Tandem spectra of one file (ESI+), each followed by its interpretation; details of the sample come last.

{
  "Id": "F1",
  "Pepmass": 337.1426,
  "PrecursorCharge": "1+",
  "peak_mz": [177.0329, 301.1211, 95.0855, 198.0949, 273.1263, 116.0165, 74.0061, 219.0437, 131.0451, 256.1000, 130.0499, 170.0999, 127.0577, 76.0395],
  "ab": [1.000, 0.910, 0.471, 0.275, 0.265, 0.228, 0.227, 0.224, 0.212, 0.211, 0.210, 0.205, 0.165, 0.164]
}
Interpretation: C13H25N2O6S+; most likely C13H24N2O6S as [M+H]+. No structure assigned. Eluted at 501 s.
Peak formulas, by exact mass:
  m/z 74.0061 C2H4NS+
  m/z 76.0395 C2H6NO2+
  m/z 95.0855 C7H11+
  m/z 116.0165 C4H6NOS+
  m/z 127.0577 C7H11S+
  m/z 130.0499 C5H8NO3+
  m/z 131.0451 C4H7N2O3+
  m/z 170.0999 C9H16NS+
  m/z 198.0949 C10H16NOS+
  m/z 219.0437 C7H11N2O4S+
  m/z 256.1000 C12H18NO3S+
  m/z 273.1263 C12H21N2O3S+
  m/z 301.1211 C13H21N2O4S+
Possible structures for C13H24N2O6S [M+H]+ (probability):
  CCCCCC(O)C(SCC(N)C(=O)NCC(=O)O)C(=O)O (in silico), p=13%
  other, p=87%

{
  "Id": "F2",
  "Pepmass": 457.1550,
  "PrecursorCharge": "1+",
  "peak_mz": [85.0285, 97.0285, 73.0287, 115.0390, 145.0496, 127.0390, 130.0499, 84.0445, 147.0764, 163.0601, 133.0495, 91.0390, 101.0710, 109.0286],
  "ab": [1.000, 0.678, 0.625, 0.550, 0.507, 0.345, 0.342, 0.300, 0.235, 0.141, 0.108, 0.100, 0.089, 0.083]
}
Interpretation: Ion formula C17H29O14+; adduct and structure open. Class: Organooxygen compounds. Eluted at 510 s.
Peak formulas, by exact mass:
  m/z 73.0287 C3H5O2+
  m/z 85.0285 C4H5O2+
  m/z 91.0390 C3H7O3+
  m/z 97.0285 C5H5O2+
  m/z 109.0286 C6H5O2+
  m/z 115.0390 C5H7O3+
  m/z 127.0390 C6H7O3+
  m/z 133.0495 C5H9O4+
  m/z 145.0496 C6H9O4+
  m/z 163.0601 C6H11O5+

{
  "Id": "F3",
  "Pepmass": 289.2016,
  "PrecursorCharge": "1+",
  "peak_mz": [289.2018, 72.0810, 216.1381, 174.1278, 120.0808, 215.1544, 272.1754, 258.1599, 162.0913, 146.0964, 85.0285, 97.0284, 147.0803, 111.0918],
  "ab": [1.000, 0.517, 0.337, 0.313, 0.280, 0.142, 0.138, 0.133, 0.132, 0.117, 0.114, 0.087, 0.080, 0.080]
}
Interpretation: Best formula C16H24N4O as [M+H]+; not identified further. Eluted at 513 s.
Peak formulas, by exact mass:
  m/z 72.0810 C4H10N+
  m/z 111.0918 C6H11N2+
  m/z 120.0808 C8H10N+
  m/z 146.0964 C10H12N+
  m/z 147.0803 C10H11O+
  m/z 162.0913 C10H12NO+
  m/z 174.1278 C12H16N+
  m/z 215.1544 C14H19N2+
  m/z 216.1381 C14H18NO+
  m/z 258.1599 C15H20N3O+
  m/z 272.1754 C16H22N3O+
  m/z 289.2018 precursor

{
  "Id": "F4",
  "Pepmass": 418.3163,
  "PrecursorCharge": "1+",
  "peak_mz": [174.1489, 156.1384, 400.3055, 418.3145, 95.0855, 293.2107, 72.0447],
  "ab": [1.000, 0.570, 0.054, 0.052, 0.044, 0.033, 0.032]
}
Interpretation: Formula only (level 4): C22H43NO6, [M+H]+. Eluted at 543 s.
Peak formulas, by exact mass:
  m/z 95.0855 C7H11+
  m/z 156.1384 C9H18NO+
  m/z 174.1489 C9H20NO2+
  m/z 400.3055 C22H42NO5+
  m/z 418.3145 precursor

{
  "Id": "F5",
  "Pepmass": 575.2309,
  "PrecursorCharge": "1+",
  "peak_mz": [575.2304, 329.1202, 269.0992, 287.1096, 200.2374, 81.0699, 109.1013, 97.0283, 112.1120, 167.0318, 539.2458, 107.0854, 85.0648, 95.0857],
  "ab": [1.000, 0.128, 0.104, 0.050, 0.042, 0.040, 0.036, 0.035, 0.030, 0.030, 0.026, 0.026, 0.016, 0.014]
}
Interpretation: C24H40NaO14+; most likely C24H40O14 as [M+Na]+. No structure assigned. Class: Saccharolipids. Eluted at 570 s.
Peak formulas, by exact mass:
  m/z 81.0699 C6H9+
  m/z 85.0648 C5H9O+
  m/z 95.0857 C7H11+
  m/z 97.0283 C5H5O2+
  m/z 107.0854 C8H11+
  m/z 109.1013 C8H13+
  m/z 167.0318 C6H8NaO4+
  m/z 269.0992 C11H18NaO6+
  m/z 287.1096 C11H20NaO7+
  m/z 329.1202 C13H22NaO8+
  m/z 575.2304 precursor
Possible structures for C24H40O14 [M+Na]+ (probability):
  CCC(C)C(=O)OC1C(O)C(CO)OC(OC2(CO)OC(CO)C(O)C2OC(=O)CC(C)C)C1OC(C)=O, p=17%
  CC(=O)OC1C(OC2(CO)OC(CO)C(O)C2OC(=O)CC(C)C)OC(CO)C(OC(=O)CC(C)C)C1O, p=12%
  other, p=71%

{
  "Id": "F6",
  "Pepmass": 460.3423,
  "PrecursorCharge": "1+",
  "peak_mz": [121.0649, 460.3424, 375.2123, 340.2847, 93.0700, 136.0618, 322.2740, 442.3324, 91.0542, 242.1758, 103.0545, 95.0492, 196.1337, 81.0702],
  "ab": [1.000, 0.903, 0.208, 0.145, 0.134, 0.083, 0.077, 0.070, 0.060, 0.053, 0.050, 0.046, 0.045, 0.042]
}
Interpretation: Ion formula C28H46NO4+; adduct and structure open. Eluted at 593 s.
Peak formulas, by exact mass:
  m/z 81.0702 C6H9+
  m/z 91.0542 C7H7+
  m/z 93.0700 C7H9+
  m/z 95.0492 C6H7O+
  m/z 103.0545 C8H7+
  m/z 121.0649 C8H9O+
  m/z 196.1337 C11H18NO2+
  m/z 242.1758 C13H24NO3+
  m/z 322.2740 C20H36NO2+
  m/z 340.2847 C20H38NO3+
  m/z 442.3324 C28H44NO3+
  m/z 460.3424 precursor

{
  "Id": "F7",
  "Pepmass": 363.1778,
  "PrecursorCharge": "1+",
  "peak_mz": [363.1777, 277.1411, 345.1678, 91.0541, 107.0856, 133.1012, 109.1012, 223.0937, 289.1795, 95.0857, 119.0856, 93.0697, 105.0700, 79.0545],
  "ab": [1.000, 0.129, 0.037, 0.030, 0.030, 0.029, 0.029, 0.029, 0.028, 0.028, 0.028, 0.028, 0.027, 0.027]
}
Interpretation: C18H28NaO6+; most likely C18H28O6 as [M+Na]+. No structure assigned. Eluted at 600 s.
Peak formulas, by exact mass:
  m/z 79.0545 C6H7+
  m/z 91.0541 C7H7+
  m/z 93.0697 C7H9+
  m/z 95.0857 C7H11+
  m/z 105.0700 C8H9+
  m/z 107.0856 C8H11+
  m/z 109.1012 C8H13+
  m/z 119.0856 C9H11+
  m/z 133.1012 C10H13+
  m/z 223.0937 C10H16NaO4+
  m/z 277.1411 C14H22NaO4+
  m/z 289.1795 C18H25O3+
  m/z 345.1678 C18H26NaO5+
  m/z 363.1777 precursor

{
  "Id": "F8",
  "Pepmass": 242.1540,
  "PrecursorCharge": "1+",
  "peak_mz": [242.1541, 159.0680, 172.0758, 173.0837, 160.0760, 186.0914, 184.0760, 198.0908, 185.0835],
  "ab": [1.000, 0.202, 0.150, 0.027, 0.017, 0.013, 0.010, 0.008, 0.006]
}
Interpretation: Neutral formula C16H19NO ([M+H]+); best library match 2-(hept-2-en-1-yl)quinolin-4(1H)-one, SMILES CCCCC=CCc1cc(=O)c2ccccc2[nH]1. Eluted at 607 s.
Peak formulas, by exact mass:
  m/z 159.0680 C10H9NO+•
  m/z 160.0760 C10H10NO+ (*Cc1cc(=O)c2ccccc2[nH]1)
  m/z 172.0758 C11H10NO+
  m/z 173.0837 C11H11NO+•
  m/z 184.0760 C12H10NO+ (*C=CCc1cc(=O)c2ccccc2[nH]1)
  m/z 186.0914 C12H12NO+ (*C=CCc1cc(=O)c2ccccc2[nH]1)
  m/z 198.0908 C13H12NO+
  m/z 242.1541 precursor

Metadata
Organism or sample type: Solanum lycopersicum
Mass spectrometer: Q Exactive
Preparation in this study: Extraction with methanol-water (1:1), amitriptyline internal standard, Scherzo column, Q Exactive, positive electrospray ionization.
Sample metadata: method: Scherzo column, positive ESI, Q Exactive; material: Seedling; extract: methanol-water (1:1); time: 1 days post planting
Study: Tomato Endophyte Positive Mode
Accession: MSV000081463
